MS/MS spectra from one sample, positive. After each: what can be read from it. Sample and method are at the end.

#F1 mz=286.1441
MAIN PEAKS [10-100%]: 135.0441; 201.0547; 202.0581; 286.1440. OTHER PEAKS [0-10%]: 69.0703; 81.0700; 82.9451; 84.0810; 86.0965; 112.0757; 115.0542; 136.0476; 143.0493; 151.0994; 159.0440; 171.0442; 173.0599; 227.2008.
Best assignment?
C17H19NO3, seen as [M+H]+. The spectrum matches Piperine, O=C(C=CC=Cc1ccc2c(c1)OCO2)N1CCCCC1 (MSI level 2). Compound class: Alkaloids and derivatives. Retention 265 s.
Peak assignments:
69.0703 C5H9+
84.0810 C5H10N+ tetrahydropyridinium (piperidine type)
86.0965 C5H12N+ from *N1CCCCC1
112.0757 C6H10NO+ from *C(=O)N1CCCCC1
115.0542 C9H7+
135.0441 C8H7O2+
143.0493 C10H7O+
159.0440 C10H7O2+
171.0442 C11H7O2+
173.0599 C11H9O2+ from *C=CC=Cc1ccc2c(c1)OCO2
201.0547 C12H9O3+ from *C(=O)C=CC=Cc1ccc2c(c1)OCO2
286.1440 precursor

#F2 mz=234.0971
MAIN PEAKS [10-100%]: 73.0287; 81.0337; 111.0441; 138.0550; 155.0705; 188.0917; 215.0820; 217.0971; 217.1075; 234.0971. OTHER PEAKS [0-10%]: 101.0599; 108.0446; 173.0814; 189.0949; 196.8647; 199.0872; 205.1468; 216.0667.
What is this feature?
The ion is C9H16NO6+. Retention 262 s.
Peak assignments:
73.0287 C3H5O2+
81.0337 C5H5O+
101.0599 C5H9O2+
108.0446 C6H6NO+
111.0441 C6H7O2+
138.0550 C7H8NO2+ (C2H8O4 lost)
155.0705 C8H11O3+ (CH5NO3 lost)
173.0814 C8H13O4+ (CH3NO2 lost)
188.0917 C8H14NO4+ (CH2O2 lost)
234.0971 precursor
Structure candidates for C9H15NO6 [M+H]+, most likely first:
0.16 2-[bis(2-formyloxyethyl)amino]ethyl formate, O=COCCN(CCOC=O)CCOC=O
0.04 2-[(1-carboxy-2-methylpropyl)amino]butanedioic acid, CC(C)C(NC(CC(=O)O)C(=O)O)C(=O)O
0.03 2-[[(1S)-1-carboxyethyl]amino]hexanedioic acid, CC(NC(CCCC(=O)O)C(=O)O)C(=O)O
0.77 not listed

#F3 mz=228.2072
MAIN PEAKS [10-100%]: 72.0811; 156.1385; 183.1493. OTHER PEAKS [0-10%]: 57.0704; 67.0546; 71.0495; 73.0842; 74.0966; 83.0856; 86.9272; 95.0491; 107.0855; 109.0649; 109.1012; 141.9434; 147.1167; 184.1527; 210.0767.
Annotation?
The ion is C12H26N3O+. Retention 176 s.
Peak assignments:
57.0704 C4H9+
71.0495 C4H7O+
72.0811 C4H10N+
95.0491 C6H7O+
107.0855 C8H11+
109.0649 C7H9O+
156.1385 C9H18NO+ (C3H8N2 lost)
183.1493 C10H19N2O+ (C2H7N lost)

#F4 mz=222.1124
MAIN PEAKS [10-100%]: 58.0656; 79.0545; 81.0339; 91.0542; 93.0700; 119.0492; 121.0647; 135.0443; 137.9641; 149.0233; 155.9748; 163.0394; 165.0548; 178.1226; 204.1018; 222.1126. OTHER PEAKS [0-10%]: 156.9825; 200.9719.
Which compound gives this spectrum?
The ion is C12H16NO3+. Retention 195 s.
Peak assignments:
58.0656 C3H8N+
79.0545 C6H7+
81.0339 C5H5O+
91.0542 C7H7+
93.0700 C7H9+
119.0492 C8H7O+
121.0647 C8H9O+
135.0443 C8H7O2+ (C4H9NO lost)
149.0233 C8H5O3+ (C4H11N lost)
163.0394 C9H7O3+ (C3H9N lost)
165.0548 C9H9O3+ (C3H7N lost)
178.1226 C11H16NO+ (CO2 lost)
204.1018 C12H14NO2+ (H2O lost)
222.1126 precursor

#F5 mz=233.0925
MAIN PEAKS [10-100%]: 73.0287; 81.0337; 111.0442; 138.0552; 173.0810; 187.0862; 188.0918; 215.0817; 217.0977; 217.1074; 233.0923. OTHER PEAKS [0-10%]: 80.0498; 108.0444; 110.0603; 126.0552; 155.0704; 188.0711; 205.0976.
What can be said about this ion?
The ion is C12H13N2O3+. Retention 263 s.
Peak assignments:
73.0287 C3H5O2+
80.0498 C5H6N+
81.0337 C5H5O+
108.0444 C6H6NO+
110.0603 C6H8NO+
111.0442 C6H7O2+
126.0552 C6H8NO2+
138.0552 C7H8NO2+ (C5H5NO lost)
155.0704 C8H11O3+ (C4H2N2 lost)
187.0862 C11H11N2O+ (CH2O2 lost)
188.0711 C11H10NO2+ (CH3NO lost)
205.0976 C11H13N2O2+ (CO lost)
215.0817 C12H11N2O2+ (H2O lost)
233.0923 precursor

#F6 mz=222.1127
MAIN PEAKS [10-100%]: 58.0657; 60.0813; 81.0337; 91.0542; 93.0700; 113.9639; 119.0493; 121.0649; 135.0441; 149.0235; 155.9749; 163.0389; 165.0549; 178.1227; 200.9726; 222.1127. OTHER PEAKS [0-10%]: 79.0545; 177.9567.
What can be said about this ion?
The ion is C12H16NO3+. Retention 270 s.
Peak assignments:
58.0657 C3H8N+
60.0813 C3H10N+
79.0545 C6H7+
81.0337 C5H5O+
91.0542 C7H7+
93.0700 C7H9+
119.0493 C8H7O+
121.0649 C8H9O+
135.0441 C8H7O2+ (C4H9NO lost)
149.0235 C8H5O3+ (C4H11N lost)
163.0389 C9H7O3+ (C3H9N lost)
165.0549 C9H9O3+ (C3H7N lost)
178.1227 C11H16NO+ (CO2 lost)
222.1127 precursor

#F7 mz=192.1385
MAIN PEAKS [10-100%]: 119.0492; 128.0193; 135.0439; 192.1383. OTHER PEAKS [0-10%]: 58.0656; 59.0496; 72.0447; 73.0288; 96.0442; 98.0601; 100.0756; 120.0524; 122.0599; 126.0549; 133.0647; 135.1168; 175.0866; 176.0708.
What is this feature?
The ion is C12H18NO+. Class: Benzene and substituted derivatives. Retention 226 s.
Peak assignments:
58.0656 C3H8N+
59.0496 C3H7O+
72.0447 C3H6NO+
96.0442 C5H6NO+ (C7H12 lost)
98.0601 C5H8NO+ (C7H10 lost)
100.0756 C5H10NO+ (C7H8 lost)
119.0492 C8H7O+ (C4H11N lost)
122.0599 C7H8NO+ (C5H10 lost)
133.0647 C9H9O+ (C3H9N lost)
192.1383 precursor

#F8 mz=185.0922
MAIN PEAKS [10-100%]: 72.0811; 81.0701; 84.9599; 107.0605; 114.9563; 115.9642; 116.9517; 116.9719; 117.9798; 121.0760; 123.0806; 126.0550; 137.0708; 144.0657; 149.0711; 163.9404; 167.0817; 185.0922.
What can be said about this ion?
The ion is C8H13N2O3+. Retention 140 s.
Peak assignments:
72.0811 C4H10N+
81.0701 C6H9+
107.0605 C6H7N2+ (C2H6O3 lost)
121.0760 C7H9N2+ (CH2O2 + H2O lost)
126.0550 C6H8NO2+ (C2H5NO lost)
137.0708 C7H9N2O+ (CH4O2 lost)
144.0657 C6H10NO3+ (C2H3N lost)
149.0711 C8H9N2O+ (2 H2O lost)
167.0817 C8H11N2O2+ (H2O lost)
185.0922 precursor
Structure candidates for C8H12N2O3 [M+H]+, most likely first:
0.22 4-pyrazin-2-ylbutane-1,2,3-triol, OCC(O)C(O)Cc1cnccn1
0.06 3-[3-(hydroxymethyl)pyrazin-2-yl]propane-1,2-diol, OCc1nccnc1CC(O)CO
0.72 not listed

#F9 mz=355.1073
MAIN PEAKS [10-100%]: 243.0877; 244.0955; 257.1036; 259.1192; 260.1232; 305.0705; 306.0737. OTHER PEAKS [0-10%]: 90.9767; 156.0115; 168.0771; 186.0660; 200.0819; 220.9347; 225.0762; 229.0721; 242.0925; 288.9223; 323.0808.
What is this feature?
Likely formula C14H18N4O5S ([M+H]+, ion C14H19N4O5S+). Retention 212 s.
Peak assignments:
168.0771 C7H10N3O2+
186.0660 C10H8N3O+
200.0819 C11H10N3O+
242.0925 C13H12N3O2+
243.0877 C12H11N4O2+
244.0955 C12H12N4O2+•
257.1036 C13H13N4O2+ (CH6O3S lost)
259.1192 C13H15N4O2+ (CH4O3S lost)
305.0705 C13H13N4O3S+ (CH6O2 lost)
323.0808 C13H15N4O4S+ (CH4O lost)

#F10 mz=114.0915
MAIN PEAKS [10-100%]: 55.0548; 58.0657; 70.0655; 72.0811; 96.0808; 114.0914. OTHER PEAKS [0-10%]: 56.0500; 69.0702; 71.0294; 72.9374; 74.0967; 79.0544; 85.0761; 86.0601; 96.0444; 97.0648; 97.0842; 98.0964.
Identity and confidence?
Likely formula C6H11NO ([M+H]+, ion C6H12NO+). Retention 219 s.
Peak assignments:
55.0548 C4H7+ (C2H5NO lost)
56.0500 C3H6N+ (C3H6O lost)
58.0657 C3H8N+ (C3H4O lost)
69.0702 C5H9+ (CH3NO lost)
70.0655 C4H8N+ (C2H4O lost)
72.0811 C4H10N+ (C2H2O lost)
79.0544 C6H7+ (H2O + NH3 lost)
86.0601 C4H8NO+ (C2H4 lost)
96.0808 C6H10N+ (H2O lost)
97.0648 C6H9O+ (NH3 lost)
114.0914 precursor
Structure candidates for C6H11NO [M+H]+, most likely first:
0.08 3-iminohexan-2-one, CCCC(=N)C(C)=O
0.05 2-Acetylpyrrolidine, CC(=O)C1CCCN1
0.03 5-iminohexan-2-one, CC(=N)CCC(C)=O
0.84 not listed

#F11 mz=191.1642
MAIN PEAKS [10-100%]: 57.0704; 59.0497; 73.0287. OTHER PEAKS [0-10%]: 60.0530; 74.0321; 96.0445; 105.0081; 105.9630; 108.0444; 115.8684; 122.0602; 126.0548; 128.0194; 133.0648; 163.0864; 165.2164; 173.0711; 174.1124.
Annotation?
Likely formula C10H22O3 ([M+H]+, ion C10H23O3+). Class: Organooxygen compounds. Retention 207 s.
Peak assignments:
57.0704 C4H9+
59.0497 C3H7O+
73.0287 C3H5O2+
Structure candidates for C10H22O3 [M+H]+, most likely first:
0.22 1-(1-butoxypropan-2-yloxy)propan-2-ol, CCCCOCC(C)OCC(C)O
0.06 2-(2-butoxypropoxy)propan-1-ol, CCCCOC(C)COC(C)CO
0.04 3-(3-butoxypropoxy)propan-1-ol, CCCCOCCCOCCCO (in silico)
0.68 not listed

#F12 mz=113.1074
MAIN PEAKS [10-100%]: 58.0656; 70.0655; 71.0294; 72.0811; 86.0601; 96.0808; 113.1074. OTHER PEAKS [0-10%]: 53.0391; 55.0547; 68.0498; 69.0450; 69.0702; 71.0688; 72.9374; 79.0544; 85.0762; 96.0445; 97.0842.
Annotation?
The ion is C6H13N2+. Retention 207 s.
Peak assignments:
53.0391 C4H5+ (C2H8N2 lost)
55.0547 C4H7+ (C2H6N2 lost)
58.0656 C3H8N+ (C3H5N lost)
68.0498 C4H6N+ (C2H7N lost)
69.0450 C3H5N2+ (C3H8 lost)
69.0702 C5H9+ (CH4N2 lost)
70.0655 C4H8N+ (C2H5N lost)
72.0811 C4H10N+ (C2H3N lost)
85.0762 C4H9N2+ (C2H4 lost)
96.0808 C6H10N+ (NH3 lost)
113.1074 precursor

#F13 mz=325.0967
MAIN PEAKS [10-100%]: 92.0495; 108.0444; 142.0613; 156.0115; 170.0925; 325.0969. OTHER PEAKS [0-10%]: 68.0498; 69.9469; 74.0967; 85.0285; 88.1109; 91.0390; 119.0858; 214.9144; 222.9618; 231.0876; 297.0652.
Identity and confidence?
Likely formula C13H16N4O4S ([M+H]+, ion C13H17N4O4S+). Class: Benzene and substituted derivatives. Retention 212 s.
Peak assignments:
68.0498 C4H6N+
74.0967 C4H12N+
85.0285 C4H5O2+
91.0390 C3H7O3+
92.0495 C6H6N+
108.0444 C6H6NO+
119.0858 C9H11+
142.0613 C5H8N3O2+
156.0115 C6H6NO2S+
170.0925 C7H12N3O2+
231.0876 C11H11N4O2+ (C2H6O2S lost)
297.0652 C11H13N4O4S+ (C2H4 lost)
325.0969 precursor
Structure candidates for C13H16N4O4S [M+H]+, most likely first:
0.09 CCOc1nc(NS(=O)(=O)c2ccc(N)cc2)cc(OC)n1 (in silico)
0.05 CCOc1cc(NS(=O)(=O)c2ccc(N)cc2)nc(OC)n1 (in silico)
0.03 CCOc1cc(OC)nc(NS(=O)(=O)c2ccc(N)cc2)n1 (in silico)
0.83 not listed

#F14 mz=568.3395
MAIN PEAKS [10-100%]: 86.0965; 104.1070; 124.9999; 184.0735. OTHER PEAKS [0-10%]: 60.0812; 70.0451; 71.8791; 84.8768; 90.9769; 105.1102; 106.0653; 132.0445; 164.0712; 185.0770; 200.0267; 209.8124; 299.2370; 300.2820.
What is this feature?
LPC 22:6, C30H50NO7P, [M+H]+; lysophosphatidylcholine by its class-specific fragments. Retention 295 s.
Peak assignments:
60.0812 C3H10N+
86.0965 C5H12N+
104.1070 C5H14NO+
106.0653 C7H8N+
124.9999 C2H6O4P+
184.0735 C5H15NO4P+

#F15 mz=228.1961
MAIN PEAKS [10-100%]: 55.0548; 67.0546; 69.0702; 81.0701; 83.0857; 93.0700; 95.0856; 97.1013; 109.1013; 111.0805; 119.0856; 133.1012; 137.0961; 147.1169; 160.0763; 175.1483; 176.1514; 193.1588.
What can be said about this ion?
The ion is C13H26NO2+. Class: Fatty Acyls. Retention 233 s.
Peak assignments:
55.0548 C4H7+
67.0546 C5H7+
69.0702 C5H9+
81.0701 C6H9+
83.0857 C6H11+
93.0700 C7H9+
95.0856 C7H11+
97.1013 C7H13+
109.1013 C8H13+
111.0805 C7H11O+
119.0856 C9H11+
133.1012 C10H13+ (C3H13NO2 lost)
147.1169 C11H15+ (C2H11NO2 lost)
175.1483 C13H19+ (2 H2O + NH3 lost)
193.1588 C13H21O+ (H2O + NH3 lost)

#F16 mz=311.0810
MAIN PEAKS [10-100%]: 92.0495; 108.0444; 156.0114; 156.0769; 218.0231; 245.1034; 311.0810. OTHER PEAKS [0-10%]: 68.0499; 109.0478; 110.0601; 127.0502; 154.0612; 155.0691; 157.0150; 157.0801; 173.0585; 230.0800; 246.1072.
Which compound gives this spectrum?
[M+H]+ of Sulfadimethoxine (C12H14N4O4S); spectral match. COc1cc(NS(=O)(=O)c2ccc(N)cc2)nc(OC)n1 Alternative with the same formula: Sulfadoxine (COc1ncnc(NS(=O)(=O)c2ccc(N)cc2)c1OC). Belongs to Benzenoids / Benzene and substituted derivatives. Retention 189 s.
Peak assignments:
92.0495 C6H6N+
108.0444 C6H6NO+
110.0601 C6H8NO+
127.0502 C5H7N2O2+
154.0612 C6H8N3O2+
156.0114 C6H6NO2S+
156.0769 C6H10N3O2+
218.0231 C6H8N3O4S+ (C6H7N lost)
245.1034 C12H13N4O2+ (H2O2S lost)
311.0810 precursor

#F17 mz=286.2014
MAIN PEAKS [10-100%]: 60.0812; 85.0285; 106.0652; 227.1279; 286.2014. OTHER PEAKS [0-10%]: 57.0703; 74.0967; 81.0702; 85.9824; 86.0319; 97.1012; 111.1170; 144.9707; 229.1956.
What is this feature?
Level 3: CAR 8:1 | C15H27NO4 | [M+H]+. Retention 172 s.
Peak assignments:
60.0812 C3H10N+
74.0967 C4H12N+
81.0702 C6H9+
85.0285 C4H5O2+
106.0652 C7H8N+
227.1279 C12H19O4+ (C3H9N lost)
286.2014 precursor

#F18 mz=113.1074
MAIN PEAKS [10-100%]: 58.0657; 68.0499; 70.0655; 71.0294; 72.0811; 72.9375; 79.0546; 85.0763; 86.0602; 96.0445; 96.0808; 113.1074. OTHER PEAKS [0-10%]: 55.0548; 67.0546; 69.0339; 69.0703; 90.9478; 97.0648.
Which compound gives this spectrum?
The ion is C6H13N2+. Retention 171 s.
Peak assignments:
55.0548 C4H7+ (C2H6N2 lost)
58.0657 C3H8N+ (C3H5N lost)
67.0546 C5H7+ (CH6N2 lost)
68.0499 C4H6N+ (C2H7N lost)
69.0703 C5H9+ (CH4N2 lost)
70.0655 C4H8N+ (C2H5N lost)
72.0811 C4H10N+ (C2H3N lost)
85.0763 C4H9N2+ (C2H4 lost)
96.0808 C6H10N+ (NH3 lost)
113.1074 precursor

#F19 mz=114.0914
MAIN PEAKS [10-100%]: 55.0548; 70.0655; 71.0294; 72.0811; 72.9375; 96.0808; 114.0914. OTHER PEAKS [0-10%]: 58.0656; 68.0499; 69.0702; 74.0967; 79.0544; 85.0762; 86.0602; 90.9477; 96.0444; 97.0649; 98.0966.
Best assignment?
The ion is C6H12NO+. Retention 166 s.
Peak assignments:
55.0548 C4H7+ (C2H5NO lost)
58.0656 C3H8N+ (C3H4O lost)
68.0499 C4H6N+ (C2H6O lost)
69.0702 C5H9+ (CH3NO lost)
70.0655 C4H8N+ (C2H4O lost)
72.0811 C4H10N+ (C2H2O lost)
79.0544 C6H7+ (H2O + NH3 lost)
86.0602 C4H8NO+ (C2H4 lost)
96.0808 C6H10N+ (H2O lost)
97.0649 C6H9O+ (NH3 lost)
114.0914 precursor

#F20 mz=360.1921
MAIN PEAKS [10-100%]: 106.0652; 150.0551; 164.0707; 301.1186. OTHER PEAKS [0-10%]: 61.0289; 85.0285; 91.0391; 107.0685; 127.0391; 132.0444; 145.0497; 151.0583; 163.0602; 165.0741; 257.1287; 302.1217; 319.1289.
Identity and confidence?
Likely formula C19H22N2O4 ([M+NH4]+, ion C19H26N3O4+). Class: Benzene and substituted derivatives. Retention 281 s.
Peak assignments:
85.0285 C4H5O2+
106.0652 C7H8N+
132.0444 C8H6NO+
145.0497 C6H9O4+
150.0551 C8H8NO2+
164.0707 C9H10NO2+
301.1186 C16H17N2O4+ (C3H9N lost)
Structure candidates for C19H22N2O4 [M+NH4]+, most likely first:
0.21 COC(=O)Nc1ccc(Cc2ccc(NC(=O)OC(C)C)cc2)cc1 (in silico)
0.05 CCCOC(=O)Nc1ccc(Cc2ccc(NC(=O)OC)cc2)cc1
0.74 not listed

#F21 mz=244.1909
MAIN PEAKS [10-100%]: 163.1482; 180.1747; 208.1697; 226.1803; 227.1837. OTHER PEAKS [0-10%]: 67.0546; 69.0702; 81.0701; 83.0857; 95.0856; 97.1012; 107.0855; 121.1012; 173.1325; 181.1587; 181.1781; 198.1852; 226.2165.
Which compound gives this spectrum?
Likely formula C13H25NO3 ([M+H]+, ion C13H26NO3+). Class: Fatty Acyls. Retention 217 s.
Peak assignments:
81.0701 C6H9+
83.0857 C6H11+
95.0856 C7H11+
97.1012 C7H13+
107.0855 C8H11+
121.1012 C9H13+
163.1482 C12H19+ (CH7NO3 lost)
173.1325 C13H17+ (H9NO3 lost)
180.1747 C12H22N+ (CH2O2 + H2O lost)
181.1587 C12H21O+ (CH5NO2 lost)
198.1852 C12H24NO+ (CH2O2 lost)
208.1697 C13H22NO+ (2 H2O lost)
226.1803 C13H24NO2+ (H2O lost)
Structure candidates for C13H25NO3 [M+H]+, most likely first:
0.21 13-amino-13-oxotridecanoic acid, NC(=O)CCCCCCCCCCCC(=O)O (in silico)
0.79 not listed

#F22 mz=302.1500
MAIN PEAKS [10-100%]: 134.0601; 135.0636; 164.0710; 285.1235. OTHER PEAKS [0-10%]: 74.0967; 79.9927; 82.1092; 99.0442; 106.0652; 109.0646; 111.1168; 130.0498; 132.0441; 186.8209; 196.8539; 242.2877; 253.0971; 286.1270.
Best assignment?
Likely formula C16H16N2O3 ([M+NH4]+, ion C16H20N3O3+). Retention 220 s.
Peak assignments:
74.0967 C4H12N+
99.0442 C5H7O2+
106.0652 C7H8N+
111.1168 C8H15+
132.0441 C8H6NO+
134.0601 C8H8NO+
164.0710 C9H10NO2+
253.0971 C15H13N2O2+ (CH7NO lost)
285.1235 C16H17N2O3+ (NH3 lost)
Structure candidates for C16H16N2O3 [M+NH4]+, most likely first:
0.19 COC(=O)Nc1ccc(Cc2ccc(NC=O)cc2)cc1 (in silico)
0.81 not listed

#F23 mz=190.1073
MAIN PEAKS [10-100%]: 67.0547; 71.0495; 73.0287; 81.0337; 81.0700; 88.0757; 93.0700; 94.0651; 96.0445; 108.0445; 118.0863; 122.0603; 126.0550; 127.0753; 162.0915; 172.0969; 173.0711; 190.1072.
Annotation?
The ion is C8H16NO4+. Retention 136 s.
Peak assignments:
67.0547 C5H7+
71.0495 C4H7O+
73.0287 C3H5O2+
81.0337 C5H5O+
81.0700 C6H9+
88.0757 C4H10NO+
93.0700 C7H9+ (CH7NO4 lost)
94.0651 C6H8N+ (C2H8O4 lost)
96.0445 C5H6NO+ (C3H10O3 lost)
108.0445 C6H6NO+ (C2H10O3 lost)
118.0863 C5H12NO2+ (C3H4O2 lost)
122.0603 C7H8NO+ (CH8O3 lost)
126.0550 C6H8NO2+ (C2H8O2 lost)
127.0753 C7H11O2+ (CH5NO2 lost)
172.0969 C8H14NO3+ (H2O lost)
190.1072 precursor

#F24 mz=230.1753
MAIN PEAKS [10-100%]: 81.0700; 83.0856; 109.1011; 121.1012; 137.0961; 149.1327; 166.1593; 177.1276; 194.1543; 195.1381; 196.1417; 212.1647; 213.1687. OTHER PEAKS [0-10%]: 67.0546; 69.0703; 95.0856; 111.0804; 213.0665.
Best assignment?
The ion is C12H24NO3+. Retention 201 s.
Peak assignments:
67.0546 C5H7+
69.0703 C5H9+
81.0700 C6H9+
83.0856 C6H11+
95.0856 C7H11+
109.1011 C8H13+
111.0804 C7H11O+
121.1012 C9H13+
137.0961 C9H13O+ (C3H11NO2 lost)
149.1327 C11H17+ (CH7NO3 lost)
166.1593 C11H20N+ (CH2O2 + H2O lost)
177.1276 C12H17O+ (2 H2O + NH3 lost)
194.1543 C12H20NO+ (2 H2O lost)
195.1381 C12H19O2+ (H2O + NH3 lost)
212.1647 C12H22NO2+ (H2O lost)

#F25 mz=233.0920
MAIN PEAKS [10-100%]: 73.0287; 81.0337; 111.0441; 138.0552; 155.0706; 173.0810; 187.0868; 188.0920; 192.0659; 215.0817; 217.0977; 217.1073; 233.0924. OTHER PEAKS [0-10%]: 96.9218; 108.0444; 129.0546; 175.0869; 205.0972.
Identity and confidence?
The ion is C12H13N2O3+. Retention 239 s.
Peak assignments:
73.0287 C3H5O2+
81.0337 C5H5O+
108.0444 C6H6NO+
111.0441 C6H7O2+
129.0546 C6H9O3+
138.0552 C7H8NO2+ (C5H5NO lost)
155.0706 C8H11O3+ (C4H2N2 lost)
175.0869 C10H11N2O+ (C2H2O2 lost)
187.0868 C11H11N2O+ (CH2O2 lost)
192.0659 C10H10NO3+ (C2H3N lost)
205.0972 C11H13N2O2+ (CO lost)
215.0817 C12H11N2O2+ (H2O lost)
233.0924 precursor

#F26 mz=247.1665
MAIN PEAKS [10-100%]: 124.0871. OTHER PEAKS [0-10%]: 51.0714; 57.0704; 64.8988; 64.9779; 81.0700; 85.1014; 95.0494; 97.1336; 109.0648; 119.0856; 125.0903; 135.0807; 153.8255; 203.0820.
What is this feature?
The ion is C12H19N6+. Retention 270 s.
Peak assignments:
81.0700 C6H9+
85.1014 C6H13+
124.0871 C6H10N3+

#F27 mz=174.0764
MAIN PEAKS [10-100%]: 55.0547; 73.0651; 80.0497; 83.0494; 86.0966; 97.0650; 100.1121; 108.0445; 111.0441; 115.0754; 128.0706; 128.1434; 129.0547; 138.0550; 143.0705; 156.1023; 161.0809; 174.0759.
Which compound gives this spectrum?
The ion is C7H12NO4+. Retention 178 s.
Peak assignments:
55.0547 C4H7+
73.0651 C4H9O+
80.0497 C5H6N+ (C2H6O4 lost)
83.0494 C5H7O+ (C2H5NO3 lost)
86.0966 C5H12N+ (C2O4 lost)
97.0650 C6H9O+ (CH3NO3 lost)
108.0445 C6H6NO+ (CH6O3 lost)
111.0441 C6H7O2+ (CH5NO2 lost)
115.0754 C6H11O2+ (CHNO2 lost)
128.0706 C6H10NO2+ (CH2O2 lost)
129.0547 C6H9O3+ (CH3NO lost)
138.0550 C7H8NO2+ (2 H2O lost)
174.0759 precursor

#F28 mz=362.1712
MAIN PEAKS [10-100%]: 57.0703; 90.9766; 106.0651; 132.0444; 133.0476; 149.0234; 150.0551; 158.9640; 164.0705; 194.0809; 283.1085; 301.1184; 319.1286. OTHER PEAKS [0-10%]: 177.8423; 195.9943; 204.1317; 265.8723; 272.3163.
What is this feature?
Likely formula C18H20N2O5 ([M+NH4]+, ion C18H24N3O5+). Class: Benzene and substituted derivatives. Retention 221 s.
Peak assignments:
57.0703 C4H9+
106.0651 C7H8N+
132.0444 C8H6NO+
149.0234 C8H5O3+
150.0551 C8H8NO2+
164.0705 C9H10NO2+
194.0809 C10H12NO3+
283.1085 C16H15N2O3+ (C2H9NO2 lost)
301.1184 C16H17N2O4+ (C2H7NO lost)
319.1286 C16H19N2O5+ (C2H5N lost)
Structure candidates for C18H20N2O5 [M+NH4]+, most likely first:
0.22 COC(=O)Nc1ccc(Cc2ccc(NC(=O)OCCO)cc2)cc1 (in silico)
0.78 not listed

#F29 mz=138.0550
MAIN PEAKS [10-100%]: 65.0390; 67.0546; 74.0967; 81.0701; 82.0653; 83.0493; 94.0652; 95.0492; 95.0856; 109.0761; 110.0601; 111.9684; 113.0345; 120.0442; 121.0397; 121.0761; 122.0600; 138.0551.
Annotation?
The ion is C7H8NO2+. Retention 158 s.
Peak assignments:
65.0390 C5H5+ (C2H3NO2 lost)
67.0546 C5H7+ (C2HNO2 lost)
82.0653 C5H8N+ (C2O2 lost)
83.0493 C5H7O+ (C2HNO lost)
94.0652 C6H8N+ (CO2 lost)
95.0492 C6H7O+ (HNCO lost)
110.0601 C6H8NO+ (CO lost)
120.0442 C7H6NO+ (H2O lost)
138.0551 precursor

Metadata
Sample origin: Homo sapiens
MS platform: Q Exactive
Study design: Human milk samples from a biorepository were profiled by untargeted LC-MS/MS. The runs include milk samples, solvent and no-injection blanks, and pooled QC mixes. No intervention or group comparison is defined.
Sample metadata: material: human milk
